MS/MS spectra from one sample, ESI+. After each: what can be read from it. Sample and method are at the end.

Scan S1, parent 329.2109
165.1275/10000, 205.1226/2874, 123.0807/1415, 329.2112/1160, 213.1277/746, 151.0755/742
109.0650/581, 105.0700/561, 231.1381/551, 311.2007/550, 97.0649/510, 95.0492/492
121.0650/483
The ion is C21H29O3+.
Assigned peaks: 95.0492: C6H7O+; 97.0649: C6H9O+; 105.0700: C8H9+; 109.0650: C7H9O+; 121.0650: C8H9O+; 123.0807: C8H11O+; 151.0755: C9H11O2+ (loss of C12H18O); 165.1275: C11H17O+ (loss of C10H12O2); 205.1226: C13H17O2+ (loss of C8H12O); 213.1277: C15H17O+ (loss of C6H12O2); 231.1381: C15H19O2+ (loss of C6H10O); 311.2007: C21H27O2+ (loss of H2O); 329.2112: precursor

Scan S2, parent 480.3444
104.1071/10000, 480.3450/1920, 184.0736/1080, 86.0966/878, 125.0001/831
The ion is C24H51NO6P+.
Assigned peaks: 86.0966: C5H12N+; 104.1071: C5H14NO+; 125.0001: C2H6O4P+; 184.0736: C5H15NO4P+; 480.3450: precursor

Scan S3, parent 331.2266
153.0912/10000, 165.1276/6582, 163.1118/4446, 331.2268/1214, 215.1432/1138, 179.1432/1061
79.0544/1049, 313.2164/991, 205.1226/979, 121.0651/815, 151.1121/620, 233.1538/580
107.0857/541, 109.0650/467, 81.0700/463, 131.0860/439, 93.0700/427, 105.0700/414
The ion is C21H31O3+.
Assigned peaks: 79.0544: C6H7+; 81.0700: C6H9+; 93.0700: C7H9+; 105.0700: C8H9+; 107.0857: C8H11+; 109.0650: C7H9O+; 121.0651: C8H9O+; 131.0860: C10H11+; 151.1121: C10H15O+ (loss of C11H16O2); 153.0912: C9H13O2+ (loss of C12H18O); 163.1118: C11H15O+ (loss of C10H16O2); 165.1276: C11H17O+ (loss of C10H14O2); 179.1432: C12H19O+ (loss of C9H12O2); 205.1226: C13H17O2+ (loss of C8H14O); 215.1432: C15H19O+ (loss of C6H12O2); 233.1538: C15H21O2+ (loss of C6H10O); 313.2164: C21H29O2+ (loss of H2O); 331.2268: precursor

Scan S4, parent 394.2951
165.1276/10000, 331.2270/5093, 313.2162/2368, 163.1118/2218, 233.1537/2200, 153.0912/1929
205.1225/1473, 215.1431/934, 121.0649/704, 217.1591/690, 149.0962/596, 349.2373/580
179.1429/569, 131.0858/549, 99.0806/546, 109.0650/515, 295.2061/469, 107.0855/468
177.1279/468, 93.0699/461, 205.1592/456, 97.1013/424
The ion is C23H40NO4+.
Assigned peaks: 93.0699: C7H9+; 97.1013: C7H13+; 99.0806: C6H11O+; 107.0855: C8H11+; 109.0650: C7H9O+; 121.0649: C8H9O+; 131.0858: C10H11+; 149.0962: C10H13O+; 153.0912: C9H13O2+; 163.1118: C11H15O+; 165.1276: C11H17O+; 177.1279: C12H17O+; 179.1429: C12H19O+; 205.1225: C13H17O2+ (loss of C10H23NO2); 205.1592: C14H21O+ (loss of C9H19NO3); 215.1431: C15H19O+ (loss of C8H21NO3); 217.1591: C15H21O+ (loss of C8H19NO3); 233.1537: C15H21O2+ (loss of C8H19NO2); 295.2061: C21H27O+ (loss of C2H13NO3); 313.2162: C21H29O2+ (loss of C2H11NO2); 331.2270: C21H31O3+ (loss of C2H9NO); 349.2373: C21H33O4+ (loss of C2H7N)

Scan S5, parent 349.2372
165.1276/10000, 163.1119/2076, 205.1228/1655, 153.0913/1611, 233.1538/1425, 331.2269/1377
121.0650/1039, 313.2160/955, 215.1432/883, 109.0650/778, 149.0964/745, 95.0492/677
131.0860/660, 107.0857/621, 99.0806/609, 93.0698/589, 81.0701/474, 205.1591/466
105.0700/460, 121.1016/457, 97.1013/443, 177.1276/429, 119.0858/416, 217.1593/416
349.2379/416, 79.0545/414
The ion is C21H33O4+.
Ranked candidates for C21H32O4 [M+H]+: CCCCCc1cc(C)c(C=CC(=O)CCCCCCCC(=O)O)o1 (in silico) (0.10); 8-[2-oxo-5-(3-oxooct-1-enyl)cyclopentyl]oct-6-enoic acid, CCCCCC(=O)C=CC1CCC(=O)C1CC=CCCCCC(=O)O (0.05); CCCCCC(=O)C=Cc1oc(CCCCCCC(=O)O)c(C)c1C (in silico) (0.03); not listed (0.82)
Assigned peaks: 79.0545: C6H7+; 81.0701: C6H9+; 93.0698: C7H9+; 95.0492: C6H7O+; 97.1013: C7H13+; 99.0806: C6H11O+; 105.0700: C8H9+; 107.0857: C8H11+; 109.0650: C7H9O+; 119.0858: C9H11+; 121.0650: C8H9O+; 121.1016: C9H13+; 131.0860: C10H11+; 149.0964: C10H13O+; 153.0913: C9H13O2+ (loss of C12H20O2); 163.1119: C11H15O+ (loss of C10H18O3); 165.1276: C11H17O+ (loss of C10H16O3); 177.1276: C12H17O+ (loss of C9H16O3); 205.1228: C13H17O2+ (loss of C8H16O2); 205.1591: C14H21O+ (loss of C7H12O3); 215.1432: C15H19O+ (loss of C6H14O3); 217.1593: C15H21O+ (loss of C6H12O3); 233.1538: C15H21O2+ (loss of C6H12O2); 313.2160: C21H29O2+ (loss of 2 H2O); 331.2269: C21H31O3+ (loss of H2O); 349.2379: precursor

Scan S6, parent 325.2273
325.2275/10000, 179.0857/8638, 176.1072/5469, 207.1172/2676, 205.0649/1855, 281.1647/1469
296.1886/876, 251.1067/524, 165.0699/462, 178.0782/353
The ion is C21H29N2O+.
Assigned peaks: 165.0699: C13H9+ (loss of C8H20N2O); 176.1072: C11H14NO+ (loss of C10H15N); 179.0857: C14H11+ (loss of C7H18N2O); 207.1172: C16H15+ (loss of C5H14N2O); 281.1647: C18H21N2O+ (loss of C3H8); 296.1886: C19H24N2O+•; 325.2275: precursor

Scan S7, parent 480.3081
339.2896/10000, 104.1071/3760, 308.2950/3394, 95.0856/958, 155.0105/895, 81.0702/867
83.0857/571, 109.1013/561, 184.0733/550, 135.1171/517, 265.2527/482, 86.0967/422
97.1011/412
The ion is C23H47NO7P+.
Assigned peaks: 81.0702: C6H9+; 83.0857: C6H11+; 86.0967: C5H12N+; 95.0856: C7H11+; 97.1011: C7H13+; 104.1071: C5H14NO+; 109.1013: C8H13+; 135.1171: C10H15+; 155.0105: C3H8O5P+; 184.0733: C5H15NO4P+; 265.2527: C18H33O+; 308.2950: C20H38NO+ (loss of C3H9O6P); 339.2896: C21H39O3+ (loss of C2H8NO4P)

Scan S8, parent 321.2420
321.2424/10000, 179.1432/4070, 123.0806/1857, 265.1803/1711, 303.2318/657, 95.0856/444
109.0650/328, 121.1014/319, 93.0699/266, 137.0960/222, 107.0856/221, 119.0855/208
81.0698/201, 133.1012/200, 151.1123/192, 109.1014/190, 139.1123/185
The ion is C20H33O3+.
Assigned peaks: 81.0698: C6H9+; 93.0699: C7H9+; 95.0856: C7H11+; 107.0856: C8H11+; 109.0650: C7H9O+; 109.1014: C8H13+; 119.0855: C9H11+; 121.1014: C9H13+; 123.0806: C8H11O+ (loss of C12H22O2); 133.1012: C10H13+ (loss of C10H20O3); 137.0960: C9H13O+ (loss of C11H20O2); 139.1123: C9H15O+ (loss of C11H18O2); 151.1123: C10H15O+ (loss of C10H18O2); 179.1432: C12H19O+ (loss of C8H14O2); 265.1803: C16H25O3+ (loss of C4H8); 303.2318: C20H31O2+ (loss of H2O); 321.2424: precursor

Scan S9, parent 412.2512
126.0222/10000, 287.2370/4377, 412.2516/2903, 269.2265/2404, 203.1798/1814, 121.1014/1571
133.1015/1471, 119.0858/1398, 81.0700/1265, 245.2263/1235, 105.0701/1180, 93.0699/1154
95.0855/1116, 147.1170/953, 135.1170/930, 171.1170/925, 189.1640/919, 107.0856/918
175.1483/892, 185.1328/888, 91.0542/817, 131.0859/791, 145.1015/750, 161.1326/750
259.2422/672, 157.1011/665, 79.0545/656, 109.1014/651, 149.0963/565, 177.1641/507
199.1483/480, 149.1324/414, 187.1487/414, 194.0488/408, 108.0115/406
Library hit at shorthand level: FA 20:4 amide of taurine | C22H37NO4S | [M+H]+. Double-bond position and branching are not determined.
Assigned peaks: 79.0545: C6H7+; 81.0700: C6H9+; 91.0542: C7H7+; 93.0699: C7H9+; 95.0855: C7H11+; 105.0701: C8H9+; 107.0856: C8H11+; 108.0115: C2H6NO2S+; 109.1014: C8H13+; 119.0858: C9H11+; 121.1014: C9H13+; 126.0222: C2H8NO3S+; 131.0859: C10H11+; 133.1015: C10H13+; 135.1170: C10H15+; 145.1015: C11H13+; 147.1170: C11H15+; 149.0963: C10H13O+; 149.1324: C11H17+; 157.1011: C12H13+; 161.1326: C12H17+; 171.1170: C13H15+; 175.1483: C13H19+; 177.1641: C13H21+; 185.1328: C14H17+; 189.1640: C14H21+; 194.0488: C6H12NO4S+; 199.1483: C15H19+; 203.1798: C15H23+; 245.2263: C18H29+ (loss of C4H9NO4S); 259.2422: C19H31+ (loss of C3H7NO4S); 269.2265: C20H29+ (loss of C2H9NO4S); 287.2370: C20H31O+ (loss of C2H7NO3S); 412.2516: precursor

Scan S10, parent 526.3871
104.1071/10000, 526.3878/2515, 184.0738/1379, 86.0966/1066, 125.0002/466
The ion is C26H57NO7P+.
Assigned peaks: 86.0966: C5H12N+; 104.1071: C5H14NO+; 125.0002: C2H6O4P+; 184.0738: C5H15NO4P+; 526.3878: precursor

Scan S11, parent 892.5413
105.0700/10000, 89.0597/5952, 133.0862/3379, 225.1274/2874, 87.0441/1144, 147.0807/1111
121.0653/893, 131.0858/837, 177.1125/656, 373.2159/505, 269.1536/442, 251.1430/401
C48H78NO14+; most likely C48H74O14 as [M+NH4]+. No structure assigned.
Ranked candidates for C48H74O14 [M+NH4]+: CC(c1ccccc1)c1ccc(OCCOCCOCCOCCOCCOCCOCCOCCOCCOCCOCCOCCOCCO)c(C(C)c2ccccc2)c1 (0.30); not listed (0.70)
Assigned peaks: 87.0441: C4H7O2+; 105.0700: C8H9+; 121.0653: C8H9O+; 131.0858: C10H11+; 147.0807: C10H11O+; 225.1274: C16H17O+; 251.1430: C18H19O+; 269.1536: C18H21O2+; 373.2159: C26H29O2+

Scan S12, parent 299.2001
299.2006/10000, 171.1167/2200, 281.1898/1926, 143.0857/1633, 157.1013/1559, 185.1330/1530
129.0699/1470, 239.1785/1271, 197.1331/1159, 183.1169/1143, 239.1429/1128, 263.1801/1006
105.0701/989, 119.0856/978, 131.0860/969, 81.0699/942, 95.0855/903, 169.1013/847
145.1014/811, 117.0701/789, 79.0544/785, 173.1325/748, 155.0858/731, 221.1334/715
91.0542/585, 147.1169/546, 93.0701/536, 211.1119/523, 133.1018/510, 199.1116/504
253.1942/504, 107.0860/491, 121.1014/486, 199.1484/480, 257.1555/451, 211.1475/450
The ion is C20H27O2+.
Assigned peaks: 79.0544: C6H7+; 81.0699: C6H9+; 91.0542: C7H7+; 93.0701: C7H9+; 95.0855: C7H11+; 105.0701: C8H9+ (loss of C12H18O2); 107.0860: C8H11+ (loss of C12H16O2); 117.0701: C9H9+ (loss of C11H18O2); 119.0856: C9H11+ (loss of C11H16O2); 121.1014: C9H13+ (loss of C11H14O2); 129.0699: C10H9+ (loss of C10H18O2); 131.0860: C10H11+ (loss of C10H16O2); 133.1018: C10H13+ (loss of C10H14O2); 143.0857: C11H11+ (loss of C9H16O2); 145.1014: C11H13+ (loss of C9H14O2); 147.1169: C11H15+ (loss of C9H12O2); 155.0858: C12H11+ (loss of C8H16O2); 157.1013: C12H13+ (loss of C8H14O2); 169.1013: C13H13+ (loss of C7H14O2); 171.1167: C13H15+ (loss of C7H12O2); 173.1325: C13H17+ (loss of C7H10O2); 183.1169: C14H15+ (loss of C6H12O2); 185.1330: C14H17+ (loss of C6H10O2); 197.1331: C15H17+ (loss of C5H10O2); 199.1116: C14H15O+ (loss of C6H12O); 199.1484: C15H19+ (loss of C5H8O2); 211.1119: C15H15O+ (loss of C5H12O); 211.1475: C16H19+ (loss of C4H8O2); 221.1334: C17H17+ (loss of C3H10O2); 239.1429: C17H19O+ (loss of C3H8O); 263.1801: C20H23+ (loss of 2 H2O); 281.1898: C20H25O+ (loss of H2O); 299.2006: precursor

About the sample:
MS platform: Q Exactive
Preparation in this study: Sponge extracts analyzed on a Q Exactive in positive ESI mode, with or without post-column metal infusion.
Method: positive mode, V/Ca/Mg infusion
Material: sponge extract
Title: 06102022 QE pos-mode
